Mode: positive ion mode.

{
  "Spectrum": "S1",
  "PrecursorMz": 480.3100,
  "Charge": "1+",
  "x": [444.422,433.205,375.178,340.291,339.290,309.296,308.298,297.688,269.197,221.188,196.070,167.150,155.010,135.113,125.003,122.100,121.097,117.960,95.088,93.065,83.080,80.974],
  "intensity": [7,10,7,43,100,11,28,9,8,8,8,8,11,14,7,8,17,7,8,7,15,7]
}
Ion formula C23H47NO7P+; adduct and structure open. Class: Glycerophospholipids. Estimated probability 0.99. tR 6.8 min.
Fragment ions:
- 339.290 C21H39O3+
- 221.188 C15H25O+
- 155.010 C3H8O5P+
- 80.974 H2O3P+

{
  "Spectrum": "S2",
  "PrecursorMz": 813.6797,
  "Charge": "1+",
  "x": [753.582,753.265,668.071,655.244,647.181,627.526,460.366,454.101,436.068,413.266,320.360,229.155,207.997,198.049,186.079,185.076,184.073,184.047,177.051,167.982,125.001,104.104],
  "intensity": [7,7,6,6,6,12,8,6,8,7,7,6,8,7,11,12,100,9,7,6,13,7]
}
SM 42:2;O2, C47H93N2O6P, [M+H]+; sphingomyelin by its class-specific fragments. tR 7.1 min.
Fragment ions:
- 229.155 C11H21N2O3+
- 125.001 C2H6O4P+

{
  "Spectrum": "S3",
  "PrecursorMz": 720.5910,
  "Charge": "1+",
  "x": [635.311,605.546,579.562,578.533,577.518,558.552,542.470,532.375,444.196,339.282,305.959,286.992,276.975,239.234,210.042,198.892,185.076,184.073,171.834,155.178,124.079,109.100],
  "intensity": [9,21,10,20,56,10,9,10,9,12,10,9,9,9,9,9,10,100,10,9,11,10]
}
ether phosphatidylcholine; PC O-32:0; C40H82NO7P; [M+H]+. tR 7.6 min.
Fragment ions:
- 605.546 C39H73O4+
- 577.518 C37H69O4+
- 542.470 C32H65NO3P+
- 239.234 C16H31O+
- 155.178 C11H23+
- 109.100 C8H13+

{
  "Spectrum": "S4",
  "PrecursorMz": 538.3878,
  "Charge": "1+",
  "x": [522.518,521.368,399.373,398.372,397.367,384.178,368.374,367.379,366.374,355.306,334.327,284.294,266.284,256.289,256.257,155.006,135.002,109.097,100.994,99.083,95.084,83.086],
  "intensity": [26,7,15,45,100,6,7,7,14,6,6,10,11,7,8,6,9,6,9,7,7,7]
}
Lipid: LPE 22:0 (C27H56NO7P, [M+H]+). tR 8.9 min.
Fragment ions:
- 397.367 C25H49O3+
- 366.374 C24H48NO+
- 284.294 C18H38NO+
- 266.284 C18H36N+
- 95.084 C7H11+
- 83.086 C6H11+

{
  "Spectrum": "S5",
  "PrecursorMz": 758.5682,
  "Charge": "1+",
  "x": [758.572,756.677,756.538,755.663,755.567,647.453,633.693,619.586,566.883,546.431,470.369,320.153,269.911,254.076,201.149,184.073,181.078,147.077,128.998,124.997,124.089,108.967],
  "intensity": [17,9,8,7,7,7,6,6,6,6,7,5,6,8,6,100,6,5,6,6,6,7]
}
Level 3: PC 34:2 | C42H80NO8P | [M+H]+. Only the total of carbons and double bonds is known. tR 11.6 min.
Fragment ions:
- 758.572 C42H81NO8P+ precursor
- 254.076 C8H17NO6P+
- 201.149 C11H21O3+

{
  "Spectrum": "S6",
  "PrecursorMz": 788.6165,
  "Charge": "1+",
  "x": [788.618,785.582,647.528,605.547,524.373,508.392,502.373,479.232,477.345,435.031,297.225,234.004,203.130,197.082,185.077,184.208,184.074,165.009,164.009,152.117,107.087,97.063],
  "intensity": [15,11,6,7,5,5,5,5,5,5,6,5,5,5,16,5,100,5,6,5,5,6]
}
phosphatidylcholine; PC 36:1; C44H86NO8P; [M+H]+. tR 11.9 min.
Fragment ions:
- 788.618 C44H87NO8P+ precursor
- 605.547 C39H73O4+
- 524.373 C26H55NO7P+
- 164.009 C4H7NO4P+
- 107.087 C8H11+
- 97.063 C6H9O+

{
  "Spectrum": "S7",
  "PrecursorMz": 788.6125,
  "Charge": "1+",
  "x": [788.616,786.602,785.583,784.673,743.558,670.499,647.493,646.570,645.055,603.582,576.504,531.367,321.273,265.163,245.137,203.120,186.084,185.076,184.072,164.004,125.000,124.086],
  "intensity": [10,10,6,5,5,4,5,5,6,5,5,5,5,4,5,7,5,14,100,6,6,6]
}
Lipid: PC 36:1 (C44H86NO8P, [M+H]+). tR 12.0 min.
Fragment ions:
- 788.616 C44H87NO8P+ precursor
- 743.558 C42H80O8P+
- 647.493 C36H72O7P+
- 603.582 C37H80O3P+
- 245.137 C12H21O5+
- 125.000 C2H6O4P+

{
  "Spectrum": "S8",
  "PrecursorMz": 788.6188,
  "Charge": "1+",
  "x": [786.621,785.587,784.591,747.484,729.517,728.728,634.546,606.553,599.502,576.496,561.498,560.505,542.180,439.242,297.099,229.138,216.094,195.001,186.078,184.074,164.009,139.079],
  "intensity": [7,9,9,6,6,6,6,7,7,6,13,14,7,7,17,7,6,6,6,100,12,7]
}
PC 36:1, C44H86NO8P, [M+H]+; phosphatidylcholine by its class-specific fragments. Sum composition; the individual chains are not resolved. tR 12.5 min.
Fragment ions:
- 634.546 C36H77NO5P+
- 606.553 C35H77NO4P+
- 576.496 C36H66NO4+
- 561.498 C33H70O4P+
- 439.242 C20H40O8P+

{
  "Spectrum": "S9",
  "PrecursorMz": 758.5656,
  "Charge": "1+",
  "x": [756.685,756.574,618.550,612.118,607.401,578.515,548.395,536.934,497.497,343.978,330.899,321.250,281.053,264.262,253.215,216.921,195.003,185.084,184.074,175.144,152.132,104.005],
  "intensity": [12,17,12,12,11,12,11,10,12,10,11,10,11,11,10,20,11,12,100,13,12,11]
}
Fragments are those of a phosphatidylcholine. Mass fits PC 34:2, C42H80NO8P, as [M+H]+. Sum composition; the individual chains are not resolved. tR 12.8 min.
Fragment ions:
- 578.515 C36H68NO4+
- 253.215 C16H29O2+

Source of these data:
Species named by the depositors: Homo sapiens
Instrument: maXis
Preparation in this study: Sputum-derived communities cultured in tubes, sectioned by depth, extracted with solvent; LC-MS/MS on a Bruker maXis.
Sample metadata: material: sputum culture section
Title: 3D WinCF Tubes
